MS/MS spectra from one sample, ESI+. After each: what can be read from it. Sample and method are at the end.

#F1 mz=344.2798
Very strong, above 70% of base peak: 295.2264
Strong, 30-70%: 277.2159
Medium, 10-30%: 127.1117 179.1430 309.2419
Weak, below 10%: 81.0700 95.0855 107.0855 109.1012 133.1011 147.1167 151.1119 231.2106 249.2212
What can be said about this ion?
Ion formula C19H38NO4+; adduct and structure open. Class: Fatty Acyls. It comes off at 10.7 min.
Peak formulas, by exact mass: 309.2419 C19H33O3+ (loss of H2O + NH3); 295.2264 C18H31O3+ (loss of CH7NO); 277.2159 C18H29O2+ (loss of CH9NO2); 249.2212 C17H29O+ (loss of C2H9NO3); 231.2106 C17H27+; 179.1430 C12H19O+; 147.1167 C11H15+; 127.1117 C8H15O+; 109.1012 C8H13+

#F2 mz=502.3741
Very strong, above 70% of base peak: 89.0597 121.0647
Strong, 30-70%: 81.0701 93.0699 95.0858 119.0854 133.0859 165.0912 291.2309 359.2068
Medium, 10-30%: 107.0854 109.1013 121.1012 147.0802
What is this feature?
Ion formula C27H52NO7+; adduct and structure open. It comes off at 10.7 min.
Peak formulas, by exact mass: 359.2068 C18H31O7+; 165.0912 C10H13O2+; 147.0802 C10H11O+; 121.1012 C9H13+; 121.0647 C8H9O+; 119.0854 C9H11+; 109.1013 C8H13+; 107.0854 C8H11+; 95.0858 C7H11+; 93.0699 C7H9+; 81.0701 C6H9+

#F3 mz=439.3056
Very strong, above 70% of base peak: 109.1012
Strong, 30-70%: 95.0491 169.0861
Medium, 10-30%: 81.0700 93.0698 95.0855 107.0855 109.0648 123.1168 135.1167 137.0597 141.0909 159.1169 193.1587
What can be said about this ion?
Ion C25H43O6+, likely [M+H]+ of C25H42O6; structure open. It comes off at 10.8 min.
Peak formulas, by exact mass: 193.1587 C13H21O+; 169.0861 C9H13O3+; 159.1169 C12H15+; 141.0909 C8H13O2+; 137.0597 C8H9O2+; 135.1167 C10H15+; 123.1168 C9H15+; 109.1012 C8H13+; 109.0648 C7H9O+; 107.0855 C8H11+; 95.0855 C7H11+; 95.0491 C6H7O+; 93.0698 C7H9+; 81.0700 C6H9+

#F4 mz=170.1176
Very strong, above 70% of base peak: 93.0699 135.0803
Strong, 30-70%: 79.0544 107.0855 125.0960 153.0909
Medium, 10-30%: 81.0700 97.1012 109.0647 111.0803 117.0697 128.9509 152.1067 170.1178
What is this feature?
Ion formula C9H16NO2+; adduct and structure open. It comes off at 10.7 min.
Peak formulas, by exact mass: 170.1178 C9H16NO2+ precursor; 153.0909 C9H13O2+ (loss of NH3); 152.1067 C9H14NO+ (loss of H2O); 135.0803 C9H11O+ (loss of H2O + NH3); 125.0960 C8H13O+ (loss of CH3NO); 117.0697 C9H9+ (loss of 2 H2O + NH3); 111.0803 C7H11O+ (loss of C2H5NO); 109.0647 C7H9O+ (loss of C2H7NO); 107.0855 C8H11+ (loss of CH5NO2); 97.1012 C7H13+ (loss of C2H3NO2); 93.0699 C7H9+ (loss of C2H7NO2); 81.0700 C6H9+ (loss of C3H7NO2); 79.0544 C6H7+ (loss of C3H9NO2)

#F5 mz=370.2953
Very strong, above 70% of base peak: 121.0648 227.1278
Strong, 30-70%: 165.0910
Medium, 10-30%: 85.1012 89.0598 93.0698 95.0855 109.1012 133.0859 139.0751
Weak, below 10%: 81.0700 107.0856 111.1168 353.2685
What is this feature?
Ion C21H40NO4+, likely [M+NH4]+ of C21H36O4; structure open. Class: Phenol ethers. It comes off at 10.7 min.
Peak formulas, by exact mass: 353.2685 C21H37O4+ (loss of NH3); 227.1278 C12H19O4+; 165.0910 C10H13O2+; 139.0751 C8H11O2+; 121.0648 C8H9O+; 111.1168 C8H15+; 109.1012 C8H13+; 107.0856 C8H11+; 95.0855 C7H11+; 93.0698 C7H9+; 85.1012 C6H13+; 81.0700 C6H9+
Chance of each structure for C21H36O4 [M+NH4]+: CCCCCCC(C)(C)c1ccc(OCCOCCOCCO)cc1 (0.29); other (0.71)

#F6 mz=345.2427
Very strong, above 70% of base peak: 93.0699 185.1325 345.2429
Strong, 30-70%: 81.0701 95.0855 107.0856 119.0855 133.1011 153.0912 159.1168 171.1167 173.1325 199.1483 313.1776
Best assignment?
Ion formula C22H33O3+; adduct and structure open. It comes off at 10.6 min.
Peak formulas, by exact mass: 345.2429 C22H33O3+ precursor; 199.1483 C15H19+; 185.1325 C14H17+; 173.1325 C13H17+; 171.1167 C13H15+; 159.1168 C12H15+; 153.0912 C9H13O2+; 119.0855 C9H11+; 107.0856 C8H11+; 95.0855 C7H11+; 93.0699 C7H9+; 81.0701 C6H9+

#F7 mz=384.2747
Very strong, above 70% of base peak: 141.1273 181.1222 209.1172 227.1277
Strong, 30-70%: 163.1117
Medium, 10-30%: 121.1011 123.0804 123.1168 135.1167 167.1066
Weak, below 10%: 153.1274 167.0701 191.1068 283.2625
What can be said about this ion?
Ion formula C21H38NO5+; adduct and structure open. It comes off at 10.6 min.
Peak formulas, by exact mass: 283.2625 C18H35O2+; 227.1277 C12H19O4+; 209.1172 C12H17O3+; 191.1068 C12H15O2+; 181.1222 C11H17O2+; 167.1066 C10H15O2+; 167.0701 C9H11O3+; 163.1117 C11H15O+; 153.1274 C10H17O+; 141.1273 C9H17O+; 135.1167 C10H15+; 123.1168 C9H15+; 123.0804 C8H11O+; 121.1011 C9H13+

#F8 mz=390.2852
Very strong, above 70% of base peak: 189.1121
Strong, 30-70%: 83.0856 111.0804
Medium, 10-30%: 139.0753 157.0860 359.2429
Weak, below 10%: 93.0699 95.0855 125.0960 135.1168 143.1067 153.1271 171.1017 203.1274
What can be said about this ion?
Ion C20H40NO6+, likely [M+NH4]+ of C20H36O6; structure open. It comes off at 10.7 min.
Peak formulas, by exact mass: 359.2429 C19H35O6+ (loss of CH5N); 203.1274 C10H19O4+; 189.1121 C9H17O4+; 171.1017 C9H15O3+; 157.0860 C8H13O3+; 153.1271 C10H17O+; 143.1067 C8H15O2+; 139.0753 C8H11O2+; 135.1168 C10H15+; 125.0960 C8H13O+; 111.0804 C7H11O+; 95.0855 C7H11+; 93.0699 C7H9+; 83.0856 C6H11+

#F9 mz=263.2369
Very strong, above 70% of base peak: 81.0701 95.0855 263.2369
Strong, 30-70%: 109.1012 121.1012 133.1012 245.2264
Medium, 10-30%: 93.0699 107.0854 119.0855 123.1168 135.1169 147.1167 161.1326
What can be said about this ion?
Ion formula C18H31O+; adduct and structure open. It comes off at 10.6 min.
Peak formulas, by exact mass: 263.2369 C18H31O+ precursor; 245.2264 C18H29+ (loss of H2O); 161.1326 C12H17+; 147.1167 C11H15+; 135.1169 C10H15+; 123.1168 C9H15+; 121.1012 C9H13+; 119.0855 C9H11+; 109.1012 C8H13+; 107.0854 C8H11+; 95.0855 C7H11+; 93.0699 C7H9+; 81.0701 C6H9+

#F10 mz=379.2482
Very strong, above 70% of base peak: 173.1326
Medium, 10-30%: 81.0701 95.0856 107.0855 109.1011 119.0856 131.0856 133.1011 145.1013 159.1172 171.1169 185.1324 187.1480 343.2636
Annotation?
Ion formula C22H35O5+; adduct and structure open. It comes off at 10.6 min.
Peak formulas, by exact mass: 187.1480 C14H19+; 185.1324 C14H17+; 173.1326 C13H17+; 171.1169 C13H15+; 159.1172 C12H15+; 145.1013 C11H13+; 131.0856 C10H11+; 119.0856 C9H11+; 109.1011 C8H13+; 107.0855 C8H11+; 95.0856 C7H11+; 81.0701 C6H9+

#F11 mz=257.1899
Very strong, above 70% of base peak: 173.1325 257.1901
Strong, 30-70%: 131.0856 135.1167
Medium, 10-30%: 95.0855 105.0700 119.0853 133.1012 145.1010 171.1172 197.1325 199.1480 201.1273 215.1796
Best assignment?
Ion formula C18H25O+; adduct and structure open. It comes off at 10.7 min.
Peak formulas, by exact mass: 257.1901 C18H25O+ precursor; 215.1796 C16H23+ (loss of C2H2O); 201.1273 C14H17O+ (loss of C4H8); 199.1480 C15H19+ (loss of C3H6O); 197.1325 C15H17+ (loss of C3H8O); 173.1325 C13H17+ (loss of C5H8O); 171.1172 C13H15+ (loss of C5H10O); 145.1010 C11H13+; 135.1167 C10H15+; 131.0856 C10H11+; 119.0853 C9H11+; 105.0700 C8H9+; 95.0855 C7H11+

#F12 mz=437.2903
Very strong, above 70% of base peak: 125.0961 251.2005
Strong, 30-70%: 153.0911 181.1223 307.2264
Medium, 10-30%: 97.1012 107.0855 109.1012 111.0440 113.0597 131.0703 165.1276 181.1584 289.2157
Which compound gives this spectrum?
Ion formula C25H41O6+; adduct and structure open. It comes off at 10.6 min.
Peak formulas, by exact mass: 307.2264 C19H31O3+; 289.2157 C19H29O2+; 251.2005 C16H27O2+; 181.1584 C12H21O+; 181.1223 C11H17O2+; 165.1276 C11H17O+; 153.0911 C9H13O2+; 131.0703 C6H11O3+; 125.0961 C8H13O+; 113.0597 C6H9O2+; 111.0440 C6H7O2+; 109.1012 C8H13+; 107.0855 C8H11+; 97.1012 C7H13+

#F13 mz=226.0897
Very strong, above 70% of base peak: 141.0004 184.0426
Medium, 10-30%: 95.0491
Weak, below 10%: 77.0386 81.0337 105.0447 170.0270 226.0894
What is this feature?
Ion C11H16NO2S+, likely [M+H]+ of C11H15NO2S; structure open. Class: Benzene and substituted derivatives. It comes off at 10.7 min.
Peak formulas, by exact mass: 226.0894 C11H16NO2S+ precursor; 184.0426 C8H10NO2S+ (loss of C3H6); 141.0004 C6H5O2S+ (loss of C5H11N); 95.0491 C6H7O+
Chance of each structure for C11H15NO2S [M+H]+: N-pent-4-en-2-ylbenzenesulfonamide, C=CCC(C)NS(=O)(=O)c1ccccc1 (0.10); other (0.90)

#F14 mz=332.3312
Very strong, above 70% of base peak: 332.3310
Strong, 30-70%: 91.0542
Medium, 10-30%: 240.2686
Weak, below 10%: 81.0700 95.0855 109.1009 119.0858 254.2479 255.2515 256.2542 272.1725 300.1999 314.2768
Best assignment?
Benzyl-dimethyl-tetradecylammonium, CCCCCCCCCCCCCC[N+](C)(C)Cc1ccccc1 or a close isomer (C23H42N, [M]+). It comes off at 10.6 min.
Peak formulas, by exact mass: 332.3310 C23H42N+ precursor; 240.2686 C16H34N+ (loss of C7H8); 91.0542 C7H7+
Chance of each structure for C23H42N [M]+: Benzyl-dimethyl-tetradecylammonium, CCCCCCCCCCCCCC[N+](C)(C)Cc1ccccc1 (0.96); other (0.04)

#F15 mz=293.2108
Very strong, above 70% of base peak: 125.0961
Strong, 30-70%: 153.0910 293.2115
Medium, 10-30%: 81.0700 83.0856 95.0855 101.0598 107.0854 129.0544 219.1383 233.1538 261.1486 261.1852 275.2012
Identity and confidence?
Ion formula C18H29O3+; adduct and structure open. It comes off at 10.6 min.
Peak formulas, by exact mass: 293.2115 C18H29O3+ precursor; 275.2012 C18H27O2+ (loss of H2O); 261.1852 C17H25O2+ (loss of CH4O); 233.1538 C15H21O2+ (loss of C3H8O); 219.1383 C14H19O2+ (loss of C4H10O); 153.0910 C9H13O2+; 129.0544 C6H9O3+; 125.0961 C8H13O+; 107.0854 C8H11+; 101.0598 C5H9O2+; 95.0855 C7H11+; 83.0856 C6H11+; 81.0700 C6H9+

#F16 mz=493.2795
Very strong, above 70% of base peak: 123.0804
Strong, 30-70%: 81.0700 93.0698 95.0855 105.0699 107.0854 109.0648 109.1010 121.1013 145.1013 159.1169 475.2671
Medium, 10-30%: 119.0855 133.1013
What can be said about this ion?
Ion formula C27H41O8+; adduct and structure open. It comes off at 10.7 min.
Peak formulas, by exact mass: 475.2671 C27H39O7+ (loss of H2O); 159.1169 C12H15+; 145.1013 C11H13+; 123.0804 C8H11O+; 121.1013 C9H13+; 119.0855 C9H11+; 109.1010 C8H13+; 109.0648 C7H9O+; 107.0854 C8H11+; 105.0699 C8H9+; 95.0855 C7H11+; 93.0698 C7H9+; 81.0700 C6H9+

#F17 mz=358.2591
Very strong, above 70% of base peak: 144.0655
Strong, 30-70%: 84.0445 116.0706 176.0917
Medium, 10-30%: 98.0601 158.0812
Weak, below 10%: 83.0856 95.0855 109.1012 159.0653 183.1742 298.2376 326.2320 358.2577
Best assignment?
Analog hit: aminoadipic-acid-C12:0 | CCCCCCCCCCCC(=O)NC(CCCC(=O)O)C(=O)O | [M+H]+ | delta +14.0157 | +CH2. So [M+H]+ of C19H35NO5. Reads as one more CH2 (methylated form or homolog). It comes off at 10.6 min.
Peak formulas, by exact mass: 358.2577 C19H36NO5+ precursor; 326.2320 C18H32NO4+ (loss of CH4O); 298.2376 C17H32NO3+ (loss of C2H4O2); 183.1742 C12H23O+; 176.0917 C7H14NO4+; 159.0653 C7H11O4+; 158.0812 C7H12NO3+; 144.0655 C6H10NO3+; 116.0706 C5H10NO2+; 109.1012 C8H13+; 98.0601 C5H8NO+; 95.0855 C7H11+; 84.0445 C4H6NO+; 83.0856 C6H11+

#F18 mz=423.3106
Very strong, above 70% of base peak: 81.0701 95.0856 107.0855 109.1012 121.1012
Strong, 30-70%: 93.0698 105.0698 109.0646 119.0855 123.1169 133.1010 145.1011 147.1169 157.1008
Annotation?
Ion C25H43O5+, likely [M+H]+ of C25H42O5; structure open. It comes off at 10.7 min.
Peak formulas, by exact mass: 157.1008 C12H13+; 147.1169 C11H15+; 145.1011 C11H13+; 123.1169 C9H15+; 121.1012 C9H13+; 119.0855 C9H11+; 109.1012 C8H13+; 109.0646 C7H9O+; 107.0855 C8H11+; 105.0698 C8H9+; 95.0856 C7H11+; 93.0698 C7H9+; 81.0701 C6H9+

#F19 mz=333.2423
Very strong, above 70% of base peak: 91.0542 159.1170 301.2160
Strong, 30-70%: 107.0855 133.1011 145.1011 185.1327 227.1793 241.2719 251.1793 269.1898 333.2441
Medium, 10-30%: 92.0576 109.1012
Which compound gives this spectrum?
Ion formula C21H33O3+; adduct and structure open. It comes off at 10.6 min.
Peak formulas, by exact mass: 333.2441 C21H33O3+ precursor; 301.2160 C20H29O2+ (loss of CH4O); 269.1898 C19H25O+ (loss of C2H8O2); 251.1793 C19H23+ (loss of C2H10O3); 227.1793 C17H23+; 185.1327 C14H17+; 159.1170 C12H15+; 145.1011 C11H13+; 109.1012 C8H13+; 107.0855 C8H11+; 91.0542 C7H7+

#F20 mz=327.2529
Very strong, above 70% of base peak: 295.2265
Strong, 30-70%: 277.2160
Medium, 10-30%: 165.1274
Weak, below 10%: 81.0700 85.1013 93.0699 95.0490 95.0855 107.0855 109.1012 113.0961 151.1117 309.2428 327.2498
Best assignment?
Ion C19H35O4+, likely [M+H]+ of C19H34O4; structure open. Class: Fatty Acyls. It comes off at 10.6 min.
Peak formulas, by exact mass: 327.2498 C19H35O4+ precursor; 309.2428 C19H33O3+ (loss of H2O); 295.2265 C18H31O3+ (loss of CH4O); 277.2160 C18H29O2+ (loss of CH6O2); 165.1274 C11H17O+; 151.1117 C10H15O+; 113.0961 C7H13O+; 109.1012 C8H13+; 107.0855 C8H11+; 95.0855 C7H11+; 95.0490 C6H7O+; 93.0699 C7H9+; 85.1013 C6H13+; 81.0700 C6H9+
Chance of each structure for C19H34O4 [M+H]+: methyl 9,12-dioxooctadecanoate, CCCCCCC(=O)CCC(=O)CCCCCCCC(=O)OC (0.22); methyl 8,11-dioxooctadecanoate, CCCCCCCC(=O)CCC(=O)CCCCCCC(=O)OC (0.03); other (0.75)

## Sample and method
Source given for the study: environmental samples
MS platform: Q Exactive
Method: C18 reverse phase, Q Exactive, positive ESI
Extract: solid phase extraction (PPL), methanol
Material: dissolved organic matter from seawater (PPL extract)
Data set: Lab ETNP 2017 and 2018
Accession: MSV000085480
